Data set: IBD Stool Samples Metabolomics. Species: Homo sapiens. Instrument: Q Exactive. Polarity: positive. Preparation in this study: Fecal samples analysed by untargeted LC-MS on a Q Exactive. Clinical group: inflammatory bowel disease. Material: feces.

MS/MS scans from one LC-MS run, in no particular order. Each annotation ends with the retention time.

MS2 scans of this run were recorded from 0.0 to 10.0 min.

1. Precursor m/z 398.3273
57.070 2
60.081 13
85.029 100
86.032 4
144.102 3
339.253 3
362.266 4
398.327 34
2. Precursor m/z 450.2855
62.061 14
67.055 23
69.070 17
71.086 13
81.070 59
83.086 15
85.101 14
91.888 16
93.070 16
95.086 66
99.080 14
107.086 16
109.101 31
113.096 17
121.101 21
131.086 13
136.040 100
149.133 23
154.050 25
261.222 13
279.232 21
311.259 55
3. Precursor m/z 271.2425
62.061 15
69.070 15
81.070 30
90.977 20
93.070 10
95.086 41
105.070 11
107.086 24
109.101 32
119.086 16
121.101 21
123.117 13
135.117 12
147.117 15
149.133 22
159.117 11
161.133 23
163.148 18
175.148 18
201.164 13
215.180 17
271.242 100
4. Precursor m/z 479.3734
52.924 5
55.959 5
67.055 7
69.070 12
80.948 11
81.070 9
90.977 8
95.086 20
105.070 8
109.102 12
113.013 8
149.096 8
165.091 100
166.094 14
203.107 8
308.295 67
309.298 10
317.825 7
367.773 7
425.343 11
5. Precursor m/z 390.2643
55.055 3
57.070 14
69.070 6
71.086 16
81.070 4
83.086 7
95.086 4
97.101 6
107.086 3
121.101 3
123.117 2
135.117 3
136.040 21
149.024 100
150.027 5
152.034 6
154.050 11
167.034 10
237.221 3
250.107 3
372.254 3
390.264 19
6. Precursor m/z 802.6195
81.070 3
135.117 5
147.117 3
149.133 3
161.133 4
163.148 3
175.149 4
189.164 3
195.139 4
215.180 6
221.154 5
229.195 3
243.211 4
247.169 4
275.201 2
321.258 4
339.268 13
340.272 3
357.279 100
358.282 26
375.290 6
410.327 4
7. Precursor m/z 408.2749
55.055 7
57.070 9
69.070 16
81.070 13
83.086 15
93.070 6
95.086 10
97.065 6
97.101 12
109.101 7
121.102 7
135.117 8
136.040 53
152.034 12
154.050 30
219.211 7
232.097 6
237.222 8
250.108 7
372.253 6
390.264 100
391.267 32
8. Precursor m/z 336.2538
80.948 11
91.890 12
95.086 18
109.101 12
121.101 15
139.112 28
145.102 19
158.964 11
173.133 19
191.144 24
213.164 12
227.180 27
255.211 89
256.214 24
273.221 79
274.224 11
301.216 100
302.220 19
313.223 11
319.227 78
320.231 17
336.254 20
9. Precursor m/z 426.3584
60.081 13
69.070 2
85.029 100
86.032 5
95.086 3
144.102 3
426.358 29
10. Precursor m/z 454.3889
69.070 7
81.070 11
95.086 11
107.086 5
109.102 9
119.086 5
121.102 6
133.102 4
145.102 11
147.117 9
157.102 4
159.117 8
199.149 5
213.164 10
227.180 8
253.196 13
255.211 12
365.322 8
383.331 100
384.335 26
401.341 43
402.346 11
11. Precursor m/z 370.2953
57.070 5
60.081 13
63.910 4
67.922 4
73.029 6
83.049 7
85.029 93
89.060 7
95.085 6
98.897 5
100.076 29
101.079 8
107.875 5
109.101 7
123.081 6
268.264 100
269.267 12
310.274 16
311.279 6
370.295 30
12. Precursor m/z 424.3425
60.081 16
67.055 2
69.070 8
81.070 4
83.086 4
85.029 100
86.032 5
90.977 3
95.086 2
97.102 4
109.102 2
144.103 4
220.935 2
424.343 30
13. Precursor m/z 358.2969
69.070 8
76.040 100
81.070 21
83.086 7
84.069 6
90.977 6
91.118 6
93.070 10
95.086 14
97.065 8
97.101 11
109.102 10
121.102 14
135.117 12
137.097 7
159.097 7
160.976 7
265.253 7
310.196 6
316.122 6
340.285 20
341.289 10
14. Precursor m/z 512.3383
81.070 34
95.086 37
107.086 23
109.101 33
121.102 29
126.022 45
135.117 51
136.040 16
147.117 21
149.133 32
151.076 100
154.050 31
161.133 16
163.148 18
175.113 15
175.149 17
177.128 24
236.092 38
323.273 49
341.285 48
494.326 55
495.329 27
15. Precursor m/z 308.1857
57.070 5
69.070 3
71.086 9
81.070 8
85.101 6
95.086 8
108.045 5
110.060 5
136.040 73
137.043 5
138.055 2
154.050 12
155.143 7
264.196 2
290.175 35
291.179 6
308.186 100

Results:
1 (398.3273): acylcarnitine; CAR 16:1; C23H43NO4; [M+H]+. Eluted at 303 s.
Assigned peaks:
398.327 precursor
85.029 C4H5O2+
60.081 C3H10N+
2 (450.2855): Ion C25H40NO6+, likely [M+H]+ of C25H39NO6; structure open. (p = 0.96). Eluted at 293 s.
Assigned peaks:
311.259 C19H35O3+
279.232 C18H31O2+
261.222 C18H29O+
154.050 C7H8NO3+
149.133 C11H17+
136.040 C7H6NO2+
131.086 C10H11+
121.101 C9H13+
113.096 C7H13O+
109.101 C8H13+
107.086 C8H11+
99.080 C6H11O+
95.086 C7H11+
93.070 C7H9+
85.101 C6H13+
83.086 C6H11+
81.070 C6H9+
71.086 C5H11+
69.070 C5H9+
67.055 C5H7+
62.061 C2H8NO+
3 (271.2425): The ion is C20H31+. Eluted at 329 s.
Assigned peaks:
271.242 precursor
215.180 C16H23+
201.164 C15H21+
175.148 C13H19+
163.148 C12H19+
161.133 C12H17+
159.117 C12H15+
149.133 C11H17+
147.117 C11H15+
135.117 C10H15+
123.117 C9H15+
121.101 C9H13+
119.086 C9H11+
109.101 C8H13+
107.086 C8H11+
105.070 C8H9+
95.086 C7H11+
93.070 C7H9+
81.070 C6H9+
69.070 C5H9+
4 (479.3734): Ion C29H51O5+, likely [M+H]+ of C29H50O5; structure open. Class: Prenol lipids. (p = 0.96). Eluted at 328 s.
Assigned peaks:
425.343 C29H45O2+
203.107 C13H15O2+
165.091 C10H13O2+
149.096 C10H13O+
109.102 C8H13+
105.070 C8H9+
95.086 C7H11+
81.070 C6H9+
69.070 C5H9+
67.055 C5H7+
Structure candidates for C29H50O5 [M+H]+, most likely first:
Cc1c(C)c2c(c(C)c1O)CCC(C)(CCCC(C)CCCC(C)(O)CCC(O)C(C)(C)O)O2 26%
Cc1c(C)c2c(c(C)c1O)CCC(C)(CCCC(CO)CCCC(CO)CCCC(C)CO)O2 13%
CCC(O)C(O)CCC(C)(O)CCCC(C)CCCC1(C)CCc2c(C)c(O)c(C)c(C)c2O1 5%
not listed 56%
5 (390.2643): The ion is C23H36NO4+. Class: Benzene and substituted derivatives. Eluted at 324 s.
Assigned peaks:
390.264 precursor
167.034 C8H7O4+
154.050 C7H8NO3+
152.034 C7H6NO3+
149.024 C8H5O3+
136.040 C7H6NO2+
97.101 C7H13+
83.086 C6H11+
81.070 C6H9+
71.086 C5H11+
69.070 C5H9+
57.070 C4H9+
6 (802.6195): The ion is C48H84NO8+. This ion alone may not settle the call. Eluted at 296 s.
Assigned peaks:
410.327 C24H44NO4+
375.290 C24H39O3+
357.279 C24H37O2+
339.268 C24H35O+
321.258 C24H33+
247.169 C16H23O2+
243.211 C18H27+
221.154 C14H21O2+
215.180 C16H23+
195.139 C12H19O2+
135.117 C10H15+
7 (408.2749): Ion C23H38NO5+, likely [M+H]+ of C23H37NO5; structure open. Class: Benzene and substituted derivatives. (p = 1.00). Eluted at 323 s.
Assigned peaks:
390.264 C23H36NO4+
372.253 C23H34NO3+
250.108 C13H16NO4+
237.222 C16H29O+
219.211 C16H27+
154.050 C7H8NO3+
152.034 C7H6NO3+
136.040 C7H6NO2+
135.117 C10H15+
121.102 C9H13+
109.101 C8H13+
97.101 C7H13+
97.065 C6H9O+
95.086 C7H11+
93.070 C7H9+
83.086 C6H11+
81.070 C6H9+
69.070 C5H9+
57.070 C4H9+
55.055 C4H7+
8 (336.2538): The ion is C20H34NO3+. Eluted at 318 s.
Assigned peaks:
336.254 precursor
319.227 C20H31O3+
301.216 C20H29O2+
273.221 C19H29O+
255.211 C19H27+
227.180 C17H23+
191.144 C13H19O+
173.133 C13H17+
145.102 C11H13+
139.112 C9H15O+
121.101 C9H13+
109.101 C8H13+
95.086 C7H11+
9 (426.3584): The ion is C25H48NO4+. Class: Fatty Acyls. Eluted at 326 s.
Assigned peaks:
426.358 precursor
85.029 C4H5O2+
60.081 C3H10N+
10 (454.3889): 5beta-cholestane-3alpha,7alpha,12alpha,26-tetrol, CC(CO)CCCC(C)C1CCC2C3C(O)CC4CC(O)CCC4(C)C3CC(O)C12C or a close isomer (C27H48O4, [M+NH4]+). Class: Steroids and steroid derivatives. (p = 0.92). Eluted at 306 s.
Assigned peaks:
401.341 C27H45O2+
383.331 C27H43O+
365.322 C27H41+
227.180 C17H23+
213.164 C16H21+
199.149 C15H19+
159.117 C12H15+
157.102 C12H13+
147.117 C11H15+
145.102 C11H13+
133.102 C10H13+
121.102 C9H13+
119.086 C9H11+
109.102 C8H13+
107.086 C8H11+
95.086 C7H11+
81.070 C6H9+
69.070 C5H9+
Structure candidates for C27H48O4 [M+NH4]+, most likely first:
5beta-cholestane-3alpha,7alpha,12alpha,26-tetrol, CC(CO)CCCC(C)C1CCC2C3C(O)CC4CC(O)CCC4(C)C3CC(O)C12C 41%
5beta-Cholestane-3alpha,7alpha,12alpha,23-tetrol, CC(C)CC(O)CC(C)C1CCC2C3C(O)CC4CC(O)CCC4(C)C3CC(O)C12C 5%
Cholestane-3,7,12,25-tetrol, CC(CCCC(C)(C)O)C1CCC2C3C(O)CC4CC(O)CCC4(C)C3CC(O)C12C 4%
5alpha-Cholestane-3alpha,7alpha,16alpha,26-tetrol, CC(CO)CCCC(C)C1C(O)CC2C3C(O)CC4CC(O)CCC4(C)C3CCC21C 4%
5beta-cholestane-3alpha,7alpha,12alpha,24-tetrol, CC(C)C(O)CCC(C)C1CCC2C3C(O)CC4CC(O)CCC4(C)C3CC(O)C12C 3%
not listed 43%
11 (370.2953): The ion is C21H40NO4+. Class: Fatty Acyls. (p = 1.00). Eluted at 282 s.
Assigned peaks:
370.295 precursor
310.274 C19H36NO2+
268.264 C17H34NO+
123.081 C8H11O+
109.101 C8H13+
100.076 C5H10NO+
95.085 C7H11+
85.029 C4H5O2+
83.049 C5H7O+
73.029 C3H5O2+
60.081 C3H10N+
57.070 C4H9+
12 (424.3425): The ion is C25H46NO4+. Class: Fatty Acyls. (p = 1.00). Eluted at 310 s.
Assigned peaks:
424.343 precursor
85.029 C4H5O2+
69.070 C5H9+
60.081 C3H10N+
13 (358.2969): The ion is C20H40NO4+. Class: Carboxylic acids and derivatives. (p = 1.00). Eluted at 317 s.
Assigned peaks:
340.285 C20H38NO3+
265.253 C18H33O+
137.097 C9H13O+
135.117 C10H15+
121.102 C9H13+
109.102 C8H13+
97.101 C7H13+
97.065 C6H9O+
95.086 C7H11+
93.070 C7H9+
83.086 C6H11+
81.070 C6H9+
76.040 C2H6NO2+
69.070 C5H9+
14 (512.3383): The ion is C31H46NO5+. Class: Steroids and steroid derivatives. (p = 0.98). Eluted at 310 s.
Assigned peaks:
494.326 C31H44NO4+
341.285 C24H37O+
323.273 C24H35+
236.092 C12H14NO4+
177.128 C12H17O+
175.149 C13H19+
175.113 C12H15O+
163.148 C12H19+
161.133 C12H17+
154.050 C7H8NO3+
151.076 C9H11O2+
149.133 C11H17+
147.117 C11H15+
136.040 C7H6NO2+
135.117 C10H15+
121.102 C9H13+
109.101 C8H13+
107.086 C8H11+
95.086 C7H11+
81.070 C6H9+
15 (308.1857): The ion is C17H26NO4+. Class: Benzene and substituted derivatives. (p = 1.00). Eluted at 310 s.
Assigned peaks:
308.186 precursor
290.175 C17H24NO3+
155.143 C10H19O+
154.050 C7H8NO3+
136.040 C7H6NO2+
110.060 C6H8NO+
108.045 C6H6NO+
95.086 C7H11+
85.101 C6H13+
81.070 C6H9+
71.086 C5H11+
57.070 C4H9+
